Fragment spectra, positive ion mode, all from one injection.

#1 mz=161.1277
67.053=95 [C5H7+ loss of C2H10N2O2]; 84.081=999 [C5H10N+ loss of C2H7NO2]; 98.097=119 [C6H12N+ loss of CH5NO2]; 125.107=85; 130.085=123; 132.067=41
Result: [M+H]+ of N-Methyllysine (C7H16N2O2); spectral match. CNCCCCC(N)C(=O)O.

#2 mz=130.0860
56.050=102 [C3H6N+ loss of C3H6O2]; 67.054=126 [C5H7+ loss of CH5NO2]; 84.081=999 [C5H10N+ loss of CH2O2]; 130.085=46 [C6H12NO2+ precursor]
Result: Ion formula C6H12NO2+; adduct and structure open. May be an in-source fragment. (p = 1.00).

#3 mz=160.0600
42.035=569 [C2H4N+]; 44.050=51 [C2H6N+]; 45.034=172 [C2H5O+]; 56.050=999 [C3H6N+]; 58.029=128 [C2H4NO+]; 60.045=462 [C2H6NO+]; 74.060=412 [C3H8NO+ loss of C3H2O3]; 86.060=928 [C4H8NO+ loss of C2H2O3]; 88.039=177 [C3H6NO2+ loss of C3H4O2]; 101.046=110; 102.054=77 [C4H8NO2+ loss of C2H2O2]; 114.055=257 [C5H8NO2+ loss of CH2O2]; 132.065=229 [C5H10NO3+ loss of CO]; 160.061=46 [C6H10NO4+ precursor]
Result: Ion formula C6H10NO4+; adduct and structure open. Class: Carboxylic acids and derivatives. (p = 0.99).

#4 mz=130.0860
41.040=75; 56.049=210 [C3H6N+ loss of C3H6O2]; 57.071=130 [C4H9+ loss of C2H3NO2]; 84.043=48 [C4H6NO+ loss of C2H6O]; 84.081=999 [C5H10N+ loss of CH2O2]
Result: Likely formula C6H11NO2 ([M+H]+, ion C6H12NO2+). Class: Carboxylic acids and derivatives. (p = 0.95).
Ranked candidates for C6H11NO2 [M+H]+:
- Pipecolic acid, O=C(O)C1CCCCN1, p=0.36
- cycloleucine, NC1(C(=O)O)CCCC1, p=0.04
- N-Methyl-L-proline, CN1CCCC1C(=O)O, p=0.04
- other, p=0.56

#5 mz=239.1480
45.034=999 [C2H5O+]; 46.036=87; 85.062=46; 89.059=182 [C4H9O2+]; 121.096=64; 133.100=104
Result: Likely formula C10H22O6 ([M+H]+, ion C10H23O6+). (p = 0.96).
Ranked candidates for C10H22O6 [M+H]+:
- pentaethylene glycol, OCCOCCOCCOCCOCCO, p=0.50
- other, p=0.50

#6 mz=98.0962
41.038=46 [C3H5+ loss of C3H7N]; 42.034=156 [C2H4N+ loss of C4H8]; 53.040=43 [C4H5+ loss of C2H7N]; 55.017=131; 55.054=91 [C4H7+ loss of C2H5N]; 57.048=88; 57.057=119; 69.070=62 [C5H9+ loss of CH3N]; 70.066=688 [C4H8N+ loss of C2H4]; 81.046=236; 83.058=75; 98.097=999 [C6H12N+ precursor]
Result: Ion formula C6H12N+; adduct and structure open. (p = 1.00).
Ranked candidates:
- 1-methylpiperidin-3-ol, CN1CCCC(O)C1 as [M+H-H2O]+, p=0.10
- 1-methyl-1-azoniabicyclo[3.1.0]hexane, C[N+]12CCCC1C2 as [M]+, p=0.05
- 1-ethyl-3,4-dihydro-2H-pyrrol-1-ium, CC[N+]1=CCCC1 as [M]+, p=0.03
- other, p=0.82

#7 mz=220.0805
53.038=298 [C4H5+]; 55.018=219 [C3H3O+]; 57.032=90; 58.075=328; 60.044=374 [C2H6NO+]; 67.018=223 [C4H3O+]; 73.028=119 [C3H5O2+]; 76.040=356 [C2H6NO2+]; 80.049=279 [C5H6N+]; 88.039=346 [C3H6NO2+]; 97.029=999 [C5H5O2+]; 97.099=145; 110.062=237; 112.039=129 [C5H6NO2+]; 114.055=128 [C5H8NO2+]; 125.037=190; 127.039=257 [C6H7O3+ loss of C2H7NO3]; 132.064=290; 143.056=41; 149.117=129; 154.052=249; 156.063=44; 175.003=108; 202.071=390 [C8H12NO5+ loss of H2O]
Result: Ion formula C8H14NO6+; adduct and structure open. (p = 0.93).

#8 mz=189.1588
60.081=205 [C3H10N+ protonated trimethylamine]; 84.081=999 [C5H10N+]; 130.086=221 [C6H12NO2+ loss of C3H9N]
Result: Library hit: Nepsilon,nepsilon,nepsilon-trimethyllysine; C9H20N2O2; [M+H]+; C[N+](C)(C)CCCCC(N)C(=O)[O-].

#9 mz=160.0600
42.034=505 [C2H4N+]; 45.034=140 [C2H5O+]; 56.050=995 [C3H6N+]; 60.045=443 [C2H6NO+]; 74.060=587 [C3H8NO+ loss of C3H2O3]; 86.060=999 [C4H8NO+ loss of C2H2O3]; 88.040=281 [C3H6NO2+ loss of C3H4O2]; 101.047=64; 102.055=123 [C4H8NO2+ loss of C2H2O2]; 114.055=258 [C5H8NO2+ loss of CH2O2]; 132.065=213 [C5H10NO3+ loss of CO]
Result: Ion formula C6H10NO4+; adduct and structure open. (p = 0.99).

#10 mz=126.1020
46.065=55; 67.041=91; 70.065=41 [C4H8N+ loss of C2H4N2]; 81.046=128 [C4H5N2+ loss of C2H7N]; 85.048=151; 95.058=177; 96.068=999; 97.076=229 [C5H9N2+ loss of CH3N]; 109.076=414 [C6H9N2+ loss of NH3]; 126.103=64 [C6H12N3+ precursor]
Result: C6H11N3, seen as [M+H]+. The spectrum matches 3-methylhistamine, Cn1cncc1CCN (MSI level 2).

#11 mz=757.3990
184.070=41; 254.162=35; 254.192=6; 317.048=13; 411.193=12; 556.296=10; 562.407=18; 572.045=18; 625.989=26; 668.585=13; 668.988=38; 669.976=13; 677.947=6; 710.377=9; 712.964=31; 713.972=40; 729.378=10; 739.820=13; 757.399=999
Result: Unknown.

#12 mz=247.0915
42.034=137 [C2H4N+]; 44.051=47; 45.034=41 [C2H5O+]; 62.900=81; 68.051=47; 74.059=123 [C3H8NO+]; 86.059=84 [C4H8NO+]; 88.038=142 [C3H6NO2+]; 97.074=113; 114.056=299; 124.087=180; 132.065=999 [C5H10NO3+]; 160.060=194 [C6H10NO4+ loss of C3H5NO2]; 187.135=68; 188.075=103
Result: Likely formula C9H14N2O6 ([M+H]+, ion C9H15N2O6+). (p = 0.73).
Ranked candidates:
- O=C(O)CN(CO)CCN(CC(=O)O)CC(=O)O as [M+H-H2O]+, p=0.17
- O=C(O)CN(CCN1COC(=O)C1)CC(=O)O as [M+H]+ (in silico), p=0.11
- C=[N+](CCN(CC(=O)O)CC(=O)O)CC(=O)O as [M]+, p=0.04
- other, p=0.68

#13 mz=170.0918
68.050=55 [C4H6N+]; 83.060=60 [C4H7N2+ (*c1cncn1C)]; 95.060=108 [C5H7N2+ (*Cc1cncn1C)]; 96.068=999; 97.076=186 [C5H9N2+ (*Cc1cncn1C)]; 109.076=303 [C6H9N2+ loss of CH3NO2]; 125.071=55 [C6H9N2O+ loss of CH3NO]; 126.102=92 [C6H12N3+ loss of CO2]; 170.092=71 [C7H12N3O2+ precursor]
Result: 3-methylhistidine, C7H11N3O2, [M+H]+, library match (level 2). SMILES Cn1cncc1CC(N)C(=O)O.

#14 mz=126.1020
41.039=90 [C3H5+ loss of C3H7N3]; 42.034=89 [C2H4N+ loss of C4H8N2]; 44.050=49; 80.050=69 [C5H6N+ loss of CH6N2]; 85.049=102; 95.060=261 [C5H7N2+ loss of CH5N]; 96.068=999; 97.076=272 [C5H9N2+ loss of CH3N]; 109.076=584 [C6H9N2+ loss of NH3]; 126.102=270 [C6H12N3+ precursor]
Result: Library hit: 3-methylhistamine; C6H11N3; [M+H]+; NCCc1cncn1C.

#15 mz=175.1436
46.065=190 [C2H8N+]; 57.070=52 [C4H9+]; 71.070=68; 84.081=999 [C5H10N+ loss of C3H9NO2]; 87.967=42; 114.128=49; 119.084=43; 130.086=50 [C6H12NO2+ loss of C2H7N]; 130.122=168 [C7H16NO+ loss of CH3NO]
Result: Tentative: N6,N6-Dimethyllysine (C8H18N2O2, [M+H]+), CN(C)CCCCC(N)C(=O)O, or a close isomer.

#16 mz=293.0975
60.045=46 [C2H6NO+]; 74.061=46 [C3H8NO+]; 86.060=123 [C4H8NO+]; 88.039=106 [C3H6NO2+]; 114.055=125 [C5H8NO2+]; 132.065=999 [C5H10NO3+]; 160.060=876 [C6H10NO4+ (*CCN(CC(=O)O)CC(=O)O)]
Result: Level 2: EDTA | C10H16N2O8 | [M+H]+ | O=C(O)CN(CCN(CC(=O)O)CC(=O)O)CC(=O)O.

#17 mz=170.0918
56.050=45; 68.050=43 [C4H6N+]; 83.060=84 [C4H7N2+ (*c1cncn1C)]; 95.061=95 [C5H7N2+ (*Cc1cncn1C)]; 96.068=999; 97.076=168 [C5H9N2+ (*Cc1cncn1C)]; 109.076=328 [C6H9N2+ loss of CH3NO2]; 125.071=68 [C6H9N2O+ loss of CH3NO]; 126.102=65 [C6H12N3+ loss of CO2]; 170.092=81 [C7H12N3O2+ precursor]
Result: [M+H]+, C7H11N3O2, Cn1cncc1CC(N)C(=O)O, 3-methylhistidine [level 2].

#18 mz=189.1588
56.050=63 [C3H6N+]; 60.081=309 [C3H10N+ protonated trimethylamine]; 84.081=999 [C5H10N+]; 130.086=165 [C6H12NO2+ loss of C3H9N]
Result: Putatively Nepsilon,nepsilon,nepsilon-trimethyllysine (C9H20N2O2, [M+H]+): C[N+](C)(C)CCCCC(N)C(=O)[O-].

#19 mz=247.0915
44.049=80 [C2H6N+]; 70.064=135 [C4H8N+]; 73.027=94; 74.060=176 [C3H8NO+]; 86.059=155; 88.040=100 [C3H6NO2+]; 88.074=101; 102.054=58 [C4H8NO2+]; 106.088=104; 114.055=144 [C5H8NO2+]; 124.088=277; 132.034=181; 132.065=624 [C5H10NO3+]; 160.060=999 [C6H10NO4+ loss of C3H5NO2]; 161.044=44 [C6H9O5+ loss of C3H6N2O]; 188.077=67; 204.052=96; 228.940=45; 229.228=51
Result: Ion formula C9H15N2O6+; adduct and structure open. (p = 1.00).
Ranked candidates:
- O=C(O)CN(CO)CCN(CC(=O)O)CC(=O)O as [M+H-H2O]+, p=0.17
- C=[N+](CCN(CC(=O)O)CC(=O)O)CC(=O)O as [M]+, p=0.06
- other, p=0.77

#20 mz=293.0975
86.060=109 [C4H8NO+]; 88.039=105 [C3H6NO2+]; 102.055=51 [C4H8NO2+]; 114.054=103 [C5H8NO2+]; 132.065=999 [C5H10NO3+]; 160.060=946 [C6H10NO4+ (*CCN(CC(=O)O)CC(=O)O)]
Result: [M+H]+, C10H16N2O8, O=C(O)CN(CCN(CC(=O)O)CC(=O)O)CC(=O)O, EDTA [level 2].

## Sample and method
Organism or sample type: Homo sapiens
Instrument: 6545 Q-TOF LC/MS
Study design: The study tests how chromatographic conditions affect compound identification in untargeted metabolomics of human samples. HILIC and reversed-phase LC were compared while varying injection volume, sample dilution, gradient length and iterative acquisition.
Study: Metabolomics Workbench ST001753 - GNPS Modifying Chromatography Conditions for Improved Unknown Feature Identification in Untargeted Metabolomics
Keywords: GNPS
